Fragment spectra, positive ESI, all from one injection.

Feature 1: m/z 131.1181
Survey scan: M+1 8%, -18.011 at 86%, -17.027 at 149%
#1 mz 57.9965 intens 4
#2 mz 69.0701 intens 21 (C5H9+ loss of CH6N2O)
#3 mz 72.0807 intens 7 (C4H10N+ loss of C2H5NO)
#4 mz 85.0843 intens 6
#5 mz 86.0965 intens 100 (C5H12N+ loss of CH3NO)
#6 mz 89.9062 intens 6
#7 mz 90.9034 intens 49
#8 mz 108.9137 intens 10
#9 mz 114.0914 intens 7 (C6H12NO+ loss of NH3)
#10 mz 126.9243 intens 8
#11 mz 131.1178 intens 6 (precursor)
C6H15N2O+; most likely C6H14N2O as [M+H]+. No structure assigned. Likely class: Carboxylic acids and derivatives. Estimated probability 0.97. RT 6.6 min. CE 57.
Structure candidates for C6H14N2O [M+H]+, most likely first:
0.07 isoleucinamide, CCC(C)C(N)C(N)=O
0.04 N-(5-aminopentyl)formamide, NCCCCCNC=O
0.04 CC(C)CC(N)C(N)=O
0.85 none of these

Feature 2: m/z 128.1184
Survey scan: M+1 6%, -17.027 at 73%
#1 mz 59.0607 intens 33 (C2H7N2+ loss of C4H7N)
#2 mz 63.0266 intens 12
#3 mz 70.0653 intens 100 (C4H8N+ loss of C2H6N2)
#4 mz 82.0654 intens 33 (C5H8N+ loss of CH6N2)
#5 mz 85.0761 intens 38 (C4H9N2+ loss of C2H5N)
#6 mz 86.0603 intens 17
#7 mz 100.0761 intens 13
Composition C6H14N3+; not identified further. Estimated probability 1.00. RT 6.7 min. CE 57.

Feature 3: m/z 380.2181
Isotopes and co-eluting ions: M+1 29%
#1 mz 55.0545 intens 19 (C4H7+)
#2 mz 72.0809 intens 65 (C4H10N+)
#3 mz 91.0543 intens 53 (C7H7+)
#4 mz 119.0494 intens 14 (C8H7O+)
#5 mz 136.0761 intens 100 (C8H10NO+)
#6 mz 235.1441 intens 55 (C13H19N2O2+)
#7 mz 263.1399 intens 31 (C14H19N2O3+)
#8 mz 281.1494 intens 17 (C14H21N2O4+ loss of C5H9NO)
#9 mz 309.8322 intens 5
C19H30N3O5+; most likely C19H29N3O5 as [M+H]+. No structure assigned. Estimated probability 0.99. RT 6.8 min. CE 57.
Structure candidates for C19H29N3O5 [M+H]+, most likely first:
0.43 Tyr-Val-Val, CC(C)C(NC(=O)C(NC(=O)C(N)Cc1ccc(O)cc1)C(C)C)C(=O)O
0.57 none of these

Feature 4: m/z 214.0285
#1 mz 50.0154 intens 3
#2 mz 51.0232 intens 13 (C4H3+)
#3 mz 53.0389 intens 60 (C4H5+)
#4 mz 55.0181 intens 3
#5 mz 57.0702 intens 11
#6 mz 72.0808 intens 5
#7 mz 77.0387 intens 16 (C6H5+)
#8 mz 81.0336 intens 7 (C5H5O+)
#9 mz 95.0493 intens 83 (C6H7O+)
#10 mz 105.0449 intens 31 (C6H5N2+)
#11 mz 141.0006 intens 100 (C6H5O2S+ loss of CH3N3O)
#12 mz 158.0272 intens 78 (C6H8NO2S+ loss of CN2O)
C7H8N3O3S+; most likely C7H7N3O3S as [M+H]+. No structure assigned. Estimated probability 0.93. RT 6.9 min. CE 57.
Structure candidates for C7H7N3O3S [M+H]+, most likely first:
0.09 N=NC(=O)NS(=O)(=O)c1ccccc1 (in silico)
0.07 benzenesulfonyliminourea, NC(=O)N=NS(=O)(=O)c1ccccc1
0.84 none of these

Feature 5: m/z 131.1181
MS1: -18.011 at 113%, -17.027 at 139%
#1 mz 69.0701 intens 7 (C5H9+ loss of CH6N2O)
#2 mz 69.8995 intens 2
#3 mz 86.0965 intens 100 (C5H12N+ loss of CH3NO)
#4 mz 90.9035 intens 10
#5 mz 91.0545 intens 2
#6 mz 108.9140 intens 3
#7 mz 114.0916 intens 5 (C6H12NO+ loss of NH3)
#8 mz 127.1544 intens 2
Composition C6H15N2O+; not identified further. Likely class: Carboxylic acids and derivatives. Estimated probability 1.00. RT 7.0 min. CE 57.
Structure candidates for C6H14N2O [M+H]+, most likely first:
0.15 N-(5-aminopentyl)formamide, NCCCCCNC=O
0.85 none of these

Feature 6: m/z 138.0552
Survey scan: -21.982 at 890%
#1 mz 56.0133 intens 6 (C2H2NO+ loss of C5H6O)
#2 mz 65.0388 intens 11 (C5H5+ loss of C2H3NO2)
#3 mz 92.0495 intens 8 (C6H6N+ loss of CH2O2)
#4 mz 94.0652 intens 19 (C6H8N+ loss of CO2)
#5 mz 109.0525 intens 22 (C6H7NO+•)
#6 mz 110.0603 intens 37 (C6H8NO+ loss of CO)
#7 mz 138.0552 intens 100 (precursor)
Composition C7H8NO2+; not identified further. Estimated probability 1.00. RT 7.4 min. CE 57.

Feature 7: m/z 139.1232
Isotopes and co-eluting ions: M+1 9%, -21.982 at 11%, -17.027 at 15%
#1 mz 57.9351 intens 4
#2 mz 70.0653 intens 14 (C4H8N+ loss of C4H7N)
#3 mz 84.0810 intens 3 (C5H10N+ loss of C3H5N)
#4 mz 88.9532 intens 3
#5 mz 93.0441 intens 2
#6 mz 95.0606 intens 2 (C5H7N2+ loss of C3H8)
#7 mz 98.0809 intens 2
#8 mz 98.0966 intens 11 (C6H12N+ loss of C2H3N)
#9 mz 109.0762 intens 5 (C6H9N2+ loss of C2H6)
#10 mz 111.0916 intens 16 (C6H11N2+ loss of C2H4)
#11 mz 116.9723 intens 2
#12 mz 121.0399 intens 7
#13 mz 123.0915 intens 3 (C7H11N2+ loss of CH4)
#14 mz 124.0993 intens 3
#15 mz 124.9419 intens 3
#16 mz 139.1233 intens 100 (precursor)
Composition C8H15N2+; not identified further. Estimated probability 1.00. RT 7.9 min. CE 57.

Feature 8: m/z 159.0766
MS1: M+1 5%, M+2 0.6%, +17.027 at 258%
#1 mz 53.0389 intens 7 (C4H5+)
#2 mz 54.0422 intens 7
#3 mz 70.0653 intens 100 (C4H8N+ loss of C2H3NO3)
#4 mz 78.0421 intens 2
#5 mz 86.0601 intens 3
#6 mz 95.0493 intens 6
#7 mz 96.0525 intens 15
#8 mz 105.0449 intens 2
#9 mz 106.0482 intens 5
#10 mz 113.0711 intens 44 (C5H9N2O+ loss of CH2O2)
#11 mz 114.0551 intens 9 (C5H8NO2+ loss of CH3NO)
#12 mz 115.0867 intens 3
#13 mz 142.0041 intens 7
#14 mz 159.0767 intens 12 (precursor)
Composition C6H11N2O3+; not identified further. Likely class: Carboxylic acids and derivatives. Estimated probability 1.00. RT 8.7 min. CE 57.

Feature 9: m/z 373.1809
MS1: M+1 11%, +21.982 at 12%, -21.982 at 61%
#1 mz 138.0535 intens 4
#2 mz 153.0634 intens 8 (C5H10N2NaO2+)
#3 mz 155.0798 intens 2
#4 mz 181.0589 intens 5 (C6H10N2NaO3+)
#5 mz 198.0852 intens 100 (C6H13N3NaO3+)
Composition C12H26N6NaO6+; not identified further. Likely class: Carboxylic acids and derivatives. Estimated probability 0.96. RT 8.8 min. CE 57.

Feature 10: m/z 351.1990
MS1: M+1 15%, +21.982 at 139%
#1 mz 70.0653 intens 99 (C4H8N+)
#2 mz 113.0711 intens 40 (C5H9N2O+)
#3 mz 159.0768 intens 76 (C6H11N2O3+)
#4 mz 176.1029 intens 100 (C6H14N3O3+)
Composition C12H27N6O6+; not identified further. Likely class: Carboxylic acids and derivatives. Estimated probability 1.00. RT 8.8 min. CE 57.

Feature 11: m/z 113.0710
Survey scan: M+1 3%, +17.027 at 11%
#1 mz 68.0496 intens 7 (C4H6N+ loss of CH3NO)
#2 mz 70.0653 intens 100 (C4H8N+ loss of HNCO)
#3 mz 78.0061 intens 2
#4 mz 86.0599 intens 8 (C4H8NO+ loss of HCN)
#5 mz 96.0806 intens 5
#6 mz 113.0710 intens 17 (precursor)
Composition C5H9N2O+; not identified further. May be an in-source fragment. Estimated probability 1.00. RT 8.8 min. CE 57.

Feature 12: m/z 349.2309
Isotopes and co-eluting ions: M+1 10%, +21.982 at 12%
#1 mz 60.0558 intens 18
#2 mz 70.0653 intens 62 (C4H8N+)
#3 mz 116.0707 intens 14 (C5H10NO2+)
#4 mz 130.0977 intens 7 (C5H12N3O+)
#5 mz 158.0923 intens 5 (C6H12N3O2+)
#6 mz 175.1191 intens 100 (C6H15N4O2+)
Composition C12H29N8O4+; not identified further. Likely class: Carboxylic acids and derivatives. Estimated probability 0.99. RT 9.4 min. CE 57.

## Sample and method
Species named by the depositors: Eggerthella lenta
MS platform: Thermo Q Exactive HF hybrid Orbitrap
Sample metadata: material: Bacterial culture supernatant; chromatography: HILIC; ACQUITY UPLC BEH Amide (150 x 2.1mm,1.7um); sample: R_c_TP4i_1; arg group: R; strain: c
Study: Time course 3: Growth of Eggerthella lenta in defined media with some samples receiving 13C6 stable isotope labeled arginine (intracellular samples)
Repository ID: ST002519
